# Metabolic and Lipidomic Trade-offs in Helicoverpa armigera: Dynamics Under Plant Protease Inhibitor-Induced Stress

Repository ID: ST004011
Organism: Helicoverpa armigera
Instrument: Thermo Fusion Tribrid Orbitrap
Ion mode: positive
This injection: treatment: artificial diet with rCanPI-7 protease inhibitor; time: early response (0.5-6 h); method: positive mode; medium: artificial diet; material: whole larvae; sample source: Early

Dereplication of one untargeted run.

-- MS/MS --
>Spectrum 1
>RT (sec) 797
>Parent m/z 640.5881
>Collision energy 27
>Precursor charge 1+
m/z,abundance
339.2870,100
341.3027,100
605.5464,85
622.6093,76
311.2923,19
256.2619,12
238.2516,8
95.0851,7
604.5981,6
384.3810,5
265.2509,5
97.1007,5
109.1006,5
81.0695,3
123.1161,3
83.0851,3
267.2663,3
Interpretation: Head-group and chain ions give diacylglycerol: DG 18:0_18:1, C39H74O5, [M+NH4]+.
Peak assignments: 95.0851 = C7H11+ | 97.1007 = C7H13+ | 109.1006 = C8H13+ | 238.2516 = C16H32N+ | 256.2619 = C16H34NO+ | 265.2509 = C18H33O+ | 311.2923 = C20H39O2+ | 339.2870 = C21H39O3+ | 341.3027 = C21H41O3+ | 384.3810 = C24H50NO2+ | 605.5464 = C39H73O4+ (loss of H2O + NH3)

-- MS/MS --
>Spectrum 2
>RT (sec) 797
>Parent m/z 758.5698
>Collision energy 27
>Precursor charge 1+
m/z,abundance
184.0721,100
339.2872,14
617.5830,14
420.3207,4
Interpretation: phosphatidylcholine; PC 34:2; C42H80NO8P; [M+H]+.
Peak assignments: 184.0721 = C5H15NO4P+ | 339.2872 = C21H39O3+ | 617.5830 = C41H77O3+

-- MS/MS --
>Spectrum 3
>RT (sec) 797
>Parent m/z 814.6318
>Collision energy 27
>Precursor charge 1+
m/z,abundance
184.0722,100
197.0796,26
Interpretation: PC 38:2, C46H88NO8P, [M+H]+; phosphatidylcholine by its class-specific fragments.
Peak assignments: 184.0722 = C5H15NO4P+ | 197.0796 = C10H13O4+

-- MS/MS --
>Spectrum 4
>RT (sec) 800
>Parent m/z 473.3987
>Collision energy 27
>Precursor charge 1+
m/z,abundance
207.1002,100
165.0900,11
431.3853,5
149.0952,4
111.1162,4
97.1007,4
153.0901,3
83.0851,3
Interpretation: alpha-TOCHOPHERYL ACETATE, C31H52O3, [M+H]+, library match (level 2). SMILES CC(=O)Oc1c(C)c(C)c2c(c1C)CCC(C)(CCCC(C)CCCC(C)CCCC(C)C)O2 Branching and double-bond position are not determined by this spectrum. Belongs to Prenol lipids.
Peak assignments: 83.0851 = C6H11+ | 97.1007 = C7H13+ | 111.1162 = C8H15+ | 149.0952 = C10H13O+ | 153.0901 = C9H13O2+ | 165.0900 = C10H13O2+ | 207.1002 = C12H15O3+ | 431.3853 = C29H51O2+ (loss of C2H2O)

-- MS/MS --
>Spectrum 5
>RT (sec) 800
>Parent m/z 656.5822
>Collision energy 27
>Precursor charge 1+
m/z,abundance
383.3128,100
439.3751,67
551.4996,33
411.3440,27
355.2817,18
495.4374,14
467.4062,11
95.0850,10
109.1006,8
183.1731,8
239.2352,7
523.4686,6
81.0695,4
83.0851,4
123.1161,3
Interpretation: Lipid: TG 36:0 (C39H74O6, [M+NH4]+). Sum composition; the individual chains are not resolved.
Peak assignments: 95.0850 = C7H11+ | 109.1006 = C8H13+ | 183.1731 = C12H23O+ | 239.2352 = C16H31O+ | 355.2817 = C21H39O4+ | 383.3128 = C23H43O4+ | 411.3440 = C25H47O4+ | 439.3751 = C27H51O4+ | 467.4062 = C29H55O4+ | 495.4374 = C31H59O4+ | 523.4686 = C33H63O4+ | 551.4996 = C35H67O4+

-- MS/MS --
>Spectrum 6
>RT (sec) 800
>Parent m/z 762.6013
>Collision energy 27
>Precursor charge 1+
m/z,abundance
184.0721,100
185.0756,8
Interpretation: Level 3: PC 34:0 | C42H84NO8P | [M+H]+. Sum composition; the individual chains are not resolved.
Peak assignments: 184.0721 = C5H15NO4P+

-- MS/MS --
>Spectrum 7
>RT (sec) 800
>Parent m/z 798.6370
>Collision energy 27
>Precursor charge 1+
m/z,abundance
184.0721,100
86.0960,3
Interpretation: Likely formula C46H88NO7P ([M+H]+, ion C46H89NO7P+). Likely class: Glycerophospholipids. (p = 0.99).
Peak assignments: 184.0721 = C5H15NO4P+

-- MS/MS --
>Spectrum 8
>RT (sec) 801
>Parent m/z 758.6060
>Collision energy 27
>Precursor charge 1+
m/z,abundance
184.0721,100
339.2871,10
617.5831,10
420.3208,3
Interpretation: Composition C43H85NO7P+; not identified further. Likely class: Glycerophospholipids. (p = 0.99).
Peak assignments: 184.0721 = C5H15NO4P+ | 339.2871 = C21H39O3+ | 617.5831 = C41H77O3+

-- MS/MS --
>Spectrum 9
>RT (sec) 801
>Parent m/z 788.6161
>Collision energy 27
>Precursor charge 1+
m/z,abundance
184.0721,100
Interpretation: Likely formula C44H86NO8P ([M+H]+, ion C44H87NO8P+). Likely class: Glycerophospholipids. (p = 0.99).
Peak assignments: 184.0721 = C5H15NO4P+

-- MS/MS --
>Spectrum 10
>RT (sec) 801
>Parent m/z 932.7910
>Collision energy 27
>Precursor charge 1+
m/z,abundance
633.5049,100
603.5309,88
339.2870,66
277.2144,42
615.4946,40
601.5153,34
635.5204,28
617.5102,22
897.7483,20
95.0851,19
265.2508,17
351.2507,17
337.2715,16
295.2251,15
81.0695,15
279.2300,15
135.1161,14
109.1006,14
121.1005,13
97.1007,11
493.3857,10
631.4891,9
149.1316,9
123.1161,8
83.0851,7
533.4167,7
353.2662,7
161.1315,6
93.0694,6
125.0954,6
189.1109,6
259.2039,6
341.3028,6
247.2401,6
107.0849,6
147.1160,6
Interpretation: Ion formula probably C57H106NO8+.
Peak assignments: 81.0695 = C6H9+ | 83.0851 = C6H11+ | 93.0694 = C7H9+ | 95.0851 = C7H11+ | 97.1007 = C7H13+ | 107.0849 = C8H11+ | 109.1006 = C8H13+ | 121.1005 = C9H13+ | 123.1161 = C9H15+ | 125.0954 = C8H13O+ | 135.1161 = C10H15+ | 147.1160 = C11H15+ | 149.1316 = C11H17+ | 161.1315 = C12H17+ | 189.1109 = C9H17O4+ | 247.2401 = C18H31+ | 259.2039 = C18H27O+ | 265.2508 = C18H33O+ | 277.2144 = C18H29O2+ | 279.2300 = C18H31O2+ | 295.2251 = C18H31O3+ | 337.2715 = C21H37O3+ | 339.2870 = C21H39O3+ | 341.3028 = C21H41O3+ | 351.2507 = C21H35O4+ | 353.2662 = C21H37O4+ | 493.3857 = C30H53O5+ | 533.4167 = C33H57O5+ | 601.5153 = C39H69O4+ | 603.5309 = C39H71O4+ | 615.4946 = C39H67O5+ | 617.5102 = C39H69O5+ | 631.4891 = C39H67O6+ | 633.5049 = C39H69O6+ | 635.5204 = C39H71O6+ | 897.7483 = C57H101O7+ (loss of H2O + NH3)

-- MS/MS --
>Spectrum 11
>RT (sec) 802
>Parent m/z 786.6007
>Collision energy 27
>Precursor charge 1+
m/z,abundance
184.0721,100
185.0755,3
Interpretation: Composition C44H85NO8P+; not identified further. Likely class: Glycerophospholipids. (p = 1.00).
Peak assignments: 184.0721 = C5H15NO4P+

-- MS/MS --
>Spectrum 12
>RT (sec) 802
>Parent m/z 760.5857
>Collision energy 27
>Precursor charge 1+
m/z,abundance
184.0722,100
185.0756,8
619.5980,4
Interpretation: Likely formula C42H82NO8P ([M+H]+, ion C42H83NO8P+). Likely class: Glycerophospholipids. (p = 0.93).
Peak assignments: 184.0722 = C5H15NO4P+ | 619.5980 = C41H79O3+

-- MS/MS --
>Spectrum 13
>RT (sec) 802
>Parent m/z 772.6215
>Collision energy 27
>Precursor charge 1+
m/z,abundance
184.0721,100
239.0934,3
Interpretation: ether phosphatidylcholine; PC O-36:2; C44H86NO7P; [M+H]+.
Peak assignments: 184.0721 = C5H15NO4P+

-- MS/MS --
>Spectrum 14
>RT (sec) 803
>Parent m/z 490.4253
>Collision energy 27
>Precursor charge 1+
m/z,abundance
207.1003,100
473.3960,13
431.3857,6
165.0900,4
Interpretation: C31H52O3, [M+NH4]+: alpha-TOCHOPHERYL ACETATE or an isomer (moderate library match). CC(=O)Oc1c(C)c(C)c2c(c1C)CCC(C)(CCCC(C)CCCC(C)CCCC(C)C)O2 Chain, branch and double-bond positions are not determined. (Prenol lipids).
Peak assignments: 165.0900 = C10H13O2+ | 207.1003 = C12H15O3+ | 431.3857 = C29H51O2+ (loss of C2H5NO)

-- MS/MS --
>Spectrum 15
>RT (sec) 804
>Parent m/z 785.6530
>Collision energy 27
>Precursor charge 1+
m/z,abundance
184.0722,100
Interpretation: [M+H]+ of SM 40:2;O2, C45H89N2O6P. (p = 0.96).
Peak assignments: 184.0722 = C5H15NO4P+

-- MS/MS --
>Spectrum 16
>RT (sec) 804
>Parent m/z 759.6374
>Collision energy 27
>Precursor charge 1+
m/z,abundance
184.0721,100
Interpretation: sphingomyelin; SM 38:1;O2; C43H87N2O6P; [M+H]+.
Peak assignments: 184.0721 = C5H15NO4P+

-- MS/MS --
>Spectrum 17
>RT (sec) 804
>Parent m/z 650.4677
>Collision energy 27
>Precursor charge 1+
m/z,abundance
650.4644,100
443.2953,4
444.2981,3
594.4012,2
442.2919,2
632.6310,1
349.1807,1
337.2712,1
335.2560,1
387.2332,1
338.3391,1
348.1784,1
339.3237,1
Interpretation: No confident match or formula.

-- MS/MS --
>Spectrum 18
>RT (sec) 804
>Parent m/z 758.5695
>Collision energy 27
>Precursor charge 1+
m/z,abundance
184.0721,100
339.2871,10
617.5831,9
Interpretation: Lipid: PC 34:2 (C42H80NO8P, [M+H]+).
Peak assignments: 184.0721 = C5H15NO4P+ | 339.2871 = C21H39O3+ | 617.5831 = C41H77O3+
